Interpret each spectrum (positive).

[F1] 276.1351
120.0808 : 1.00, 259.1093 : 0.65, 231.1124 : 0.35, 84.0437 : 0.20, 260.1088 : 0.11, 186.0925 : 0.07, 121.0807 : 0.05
The ion is C14H18N3O3+. Likely class: Carboxylic acids and derivatives. tR 67 s.
Candidates for C14H17N3O3 [M+H]+, with the chance of each: Cyclo(S-Phe-S-Gln), NC(=O)CCC1NC(=O)C(Cc2ccccc2)NC1=O, p=0.30; something else, p=0.70
Annotated peaks: 259.1093 C14H15N2O3+ (loss of NH3); 231.1124 C13H15N2O2+ (loss of CH3NO); 186.0925 C12H12NO+ (loss of C2H6N2O2); 120.0808 C8H10N+ (loss of C6H8N2O3); 84.0437 C4H6NO+ (loss of C10H12N2O2)

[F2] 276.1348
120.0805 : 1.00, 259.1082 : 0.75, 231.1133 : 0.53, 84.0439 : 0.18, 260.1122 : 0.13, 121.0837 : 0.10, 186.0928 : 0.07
The ion is C14H18N3O3+. Likely class: Carboxylic acids and derivatives. tR 67 s.
Candidates for C14H17N3O3 [M+H]+, with the chance of each: Cyclo(S-Phe-S-Gln), NC(=O)CCC1NC(=O)C(Cc2ccccc2)NC1=O, p=0.30; something else, p=0.70
Annotated peaks: 259.1082 C14H15N2O3+ (loss of NH3); 231.1133 C13H15N2O2+ (loss of CH3NO); 186.0928 C12H12NO+ (loss of C2H6N2O2); 120.0805 C8H10N+ (loss of C6H8N2O3); 84.0439 C4H6NO+ (loss of C10H12N2O2)

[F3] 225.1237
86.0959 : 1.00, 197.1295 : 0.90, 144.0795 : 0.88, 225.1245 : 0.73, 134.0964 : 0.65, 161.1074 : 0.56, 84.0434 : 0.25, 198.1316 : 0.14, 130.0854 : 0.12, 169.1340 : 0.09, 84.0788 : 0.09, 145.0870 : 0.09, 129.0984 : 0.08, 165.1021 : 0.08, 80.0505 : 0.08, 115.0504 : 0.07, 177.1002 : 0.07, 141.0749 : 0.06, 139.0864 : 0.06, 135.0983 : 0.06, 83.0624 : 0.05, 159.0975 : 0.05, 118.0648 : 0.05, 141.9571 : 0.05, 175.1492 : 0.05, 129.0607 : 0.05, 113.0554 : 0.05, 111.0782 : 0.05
The ion is C11H17N2O3+. tR 68 s.
Candidates for C11H18N2O4 [M+H-H2O]+, with the chance of each: Pyroglutamylleucine, CC(C)CC(NC(=O)C1CCC(=O)N1)C(=O)O, p=0.17; CC(C)CC1NC(=O)C(CCC(=O)O)NC1=O, p=0.06; 3-(5-butan-2-yl-3,6-dioxopiperazin-2-yl)propanoic acid, CCC(C)C1NC(=O)C(CCC(=O)O)NC1=O, p=0.04; something else, p=0.73
Annotated peaks: 225.1245 C11H17N2O3+ (precursor); 197.1295 C10H17N2O2+ (loss of CO); 177.1002 C10H13N2O+ (loss of CH4O2); 169.1340 C9H17N2O+ (loss of C2O2); 165.1021 C9H13N2O+ (loss of C2H4O2); 161.1074 C10H13N2+ (loss of CH2O2 + H2O); 145.0870 C7H13O3+ (loss of C4H4N2); 144.0795 C10H10N+ (loss of CH7NO3); 139.0864 C7H11N2O+ (loss of C4H6O2); 134.0964 C9H12N+ (loss of C2H5NO3); 130.0854 C6H12NO2+ (loss of C5H5NO); 118.0648 C8H8N+ (loss of C3H9NO3); 115.0504 C4H7N2O2+ (loss of C7H10O); 86.0959 C5H12N+ (loss of C6H5NO3); 84.0434 C4H6NO+ (loss of C7H11NO2); 80.0505 C5H6N+ (loss of C6H11NO3)

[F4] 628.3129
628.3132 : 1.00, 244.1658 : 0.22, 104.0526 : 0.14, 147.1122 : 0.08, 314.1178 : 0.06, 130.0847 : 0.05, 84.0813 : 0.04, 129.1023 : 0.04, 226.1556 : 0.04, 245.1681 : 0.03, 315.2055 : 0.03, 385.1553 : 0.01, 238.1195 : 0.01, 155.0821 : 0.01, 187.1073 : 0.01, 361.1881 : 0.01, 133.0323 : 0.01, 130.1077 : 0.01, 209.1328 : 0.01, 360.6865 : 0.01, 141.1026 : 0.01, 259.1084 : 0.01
Ion C27H46N7O8S+, likely [M+H]+ of C27H45N7O8S; structure open. Likely class: Polypeptides. tR 69 s.
Candidates for C27H45N7O8S [M+H]+, with the chance of each: CSCCC(NC(=O)C(C)NC(=O)C1CCC(=O)N1)C(=O)NC(C)C(=O)N1CCCC1C(=O)NC(CCCCN)C(=O)O (in silico), p=0.20; something else, p=0.80
Annotated peaks: 628.3132 C27H46N7O8S+ (precursor); 385.1553 C16H25N4O5S+; 315.2055 C19H27N2O2+; 244.1658 C11H22N3O3+; 226.1556 C11H20N3O2+; 187.1073 C8H15N2O3+; 155.0821 C7H11N2O2+; 147.1122 C6H15N2O2+; 141.1026 C7H13N2O+; 133.0323 C5H9O2S+; 129.1023 C6H13N2O+; 104.0526 C4H10NS+; 84.0813 C5H10N+

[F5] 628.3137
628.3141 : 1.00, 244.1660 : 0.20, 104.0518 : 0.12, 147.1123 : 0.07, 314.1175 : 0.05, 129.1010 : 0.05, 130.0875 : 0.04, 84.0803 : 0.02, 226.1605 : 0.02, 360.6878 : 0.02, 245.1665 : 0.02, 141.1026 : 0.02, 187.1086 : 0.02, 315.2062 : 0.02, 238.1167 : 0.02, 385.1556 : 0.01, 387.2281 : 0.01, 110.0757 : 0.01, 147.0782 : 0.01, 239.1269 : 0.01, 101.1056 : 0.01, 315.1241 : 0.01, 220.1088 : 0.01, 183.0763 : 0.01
Ion C27H46N7O8S+, likely [M+H]+ of C27H45N7O8S; structure open. Likely class: Polypeptides. tR 69 s.
Candidates for C27H45N7O8S [M+H]+, with the chance of each: CSCCC(NC(=O)C(C)NC(=O)C1CCC(=O)N1)C(=O)NC(C)C(=O)N1CCCC1C(=O)NC(CCCCN)C(=O)O (in silico), p=0.20; something else, p=0.80
Annotated peaks: 628.3141 C27H46N7O8S+ (precursor); 244.1660 C11H22N3O3+; 187.1086 C8H15N2O3+; 183.0763 C8H11N2O3+; 147.1123 C6H15N2O2+; 141.1026 C7H13N2O+; 130.0875 C6H12NO2+; 129.1010 C6H13N2O+; 104.0518 C4H10NS+; 101.1056 C5H13N2+; 84.0803 C5H10N+

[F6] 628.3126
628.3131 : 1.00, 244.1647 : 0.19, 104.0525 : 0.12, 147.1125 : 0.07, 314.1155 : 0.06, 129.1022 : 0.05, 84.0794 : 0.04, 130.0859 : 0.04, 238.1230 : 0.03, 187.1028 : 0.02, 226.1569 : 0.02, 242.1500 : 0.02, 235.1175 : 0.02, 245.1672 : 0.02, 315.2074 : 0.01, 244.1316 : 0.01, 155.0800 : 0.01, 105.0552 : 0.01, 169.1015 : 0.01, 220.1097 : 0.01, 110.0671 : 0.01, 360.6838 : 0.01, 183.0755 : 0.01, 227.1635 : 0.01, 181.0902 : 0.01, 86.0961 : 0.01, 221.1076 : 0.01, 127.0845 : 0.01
Ion C27H46N7O8S+, likely [M+H]+ of C27H45N7O8S; structure open. Likely class: Polypeptides. tR 70 s.
Candidates for C27H45N7O8S [M+H]+, with the chance of each: CSCCC(NC(=O)C(C)NC(=O)C1CCC(=O)N1)C(=O)NC(C)C(=O)N1CCCC1C(=O)NC(CCCCN)C(=O)O (in silico), p=0.20; something else, p=0.80
Annotated peaks: 628.3131 C27H46N7O8S+ (precursor); 244.1647 C11H22N3O3+; 242.1500 C11H20N3O3+; 227.1635 C13H23O3+; 226.1569 C16H20N+; 183.0755 C8H11N2O3+; 181.0902 C7H17O3S+; 169.1015 C13H13+; 147.1125 C6H15N2O2+; 130.0859 C6H12NO2+; 129.1022 C6H13N2O+; 104.0525 C4H10NS+; 86.0961 C5H12N+; 84.0794 C5H10N+

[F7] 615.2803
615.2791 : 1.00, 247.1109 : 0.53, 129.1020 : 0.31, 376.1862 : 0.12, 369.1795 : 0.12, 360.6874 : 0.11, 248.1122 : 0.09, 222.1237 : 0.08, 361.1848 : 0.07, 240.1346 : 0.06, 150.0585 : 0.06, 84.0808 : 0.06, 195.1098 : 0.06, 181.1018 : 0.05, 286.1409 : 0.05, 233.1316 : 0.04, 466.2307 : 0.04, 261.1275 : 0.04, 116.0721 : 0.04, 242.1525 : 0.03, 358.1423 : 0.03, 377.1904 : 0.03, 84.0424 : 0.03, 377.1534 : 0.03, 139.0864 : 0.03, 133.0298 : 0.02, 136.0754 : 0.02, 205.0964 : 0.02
Ion C26H43N6O9S+, likely [M+H]+ of C26H42N6O9S; structure open. Likely class: Polypeptides. tR 70 s.
Candidates for C26H42N6O9S [M+H]+, with the chance of each: CSCCC(NC(=O)C1CCCN1C(=O)C(CCC(=O)O)NC(=O)C(CCCCN)NC(=O)C1CCC(=O)N1)C(=O)O (in silico), p=0.16; something else, p=0.84
Annotated peaks: 615.2791 C26H43N6O9S+ (precursor); 242.1525 C16H20NO+; 222.1237 C11H16N3O2+; 205.0964 C11H13N2O2+; 150.0585 C5H12NO2S+; 139.0864 C7H11N2O+; 136.0754 C8H10NO+; 129.1020 C6H13N2O+; 84.0808 C5H10N+

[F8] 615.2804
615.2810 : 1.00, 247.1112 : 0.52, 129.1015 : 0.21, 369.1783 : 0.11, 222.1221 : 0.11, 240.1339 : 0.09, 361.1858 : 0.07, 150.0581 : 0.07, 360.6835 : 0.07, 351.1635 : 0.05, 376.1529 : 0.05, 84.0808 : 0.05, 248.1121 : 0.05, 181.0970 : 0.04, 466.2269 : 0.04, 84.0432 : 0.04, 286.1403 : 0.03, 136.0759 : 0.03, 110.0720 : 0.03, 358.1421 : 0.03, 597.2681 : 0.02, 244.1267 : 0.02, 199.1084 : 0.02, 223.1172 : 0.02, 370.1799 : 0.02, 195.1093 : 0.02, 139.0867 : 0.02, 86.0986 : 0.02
Ion C26H43N6O9S+, likely [M+H]+ of C26H42N6O9S; structure open. Likely class: Polypeptides. tR 72 s.
Candidates for C26H42N6O9S [M+H]+, with the chance of each: CSCCC(NC(=O)C1CCCN1C(=O)C(CCC(=O)O)NC(=O)C(CCCCN)NC(=O)C1CCC(=O)N1)C(=O)O (in silico), p=0.23; something else, p=0.77
Annotated peaks: 615.2810 C26H43N6O9S+ (precursor); 597.2681 C26H41N6O8S+ (loss of H2O); 240.1339 C11H18N3O3+; 222.1221 C11H16N3O2+; 199.1084 C9H15N2O3+; 195.1093 C5H15N4O4+; 181.0970 C9H13N2O2+; 150.0581 C5H12NO2S+; 139.0867 C7H11N2O+; 136.0759 C8H10NO+; 129.1015 C6H13N2O+; 110.0720 C5H8N3+; 84.0808 C5H10N+; 84.0432 C4H6NO+

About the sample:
Organism listed for the study: Escherichia coli
Instrument: maXis 4G
Preparation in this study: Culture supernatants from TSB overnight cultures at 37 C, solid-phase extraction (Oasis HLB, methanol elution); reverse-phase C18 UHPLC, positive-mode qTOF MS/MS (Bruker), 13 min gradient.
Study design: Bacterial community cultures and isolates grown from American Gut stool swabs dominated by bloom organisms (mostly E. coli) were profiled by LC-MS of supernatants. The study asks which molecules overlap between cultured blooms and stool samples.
Extract: solid-phase extraction, methanol eluate
Medium: tryptic soy broth
Material: culture supernatant
Study: AMG Bloom Attack
Tags: bacteria, cultures, bloom
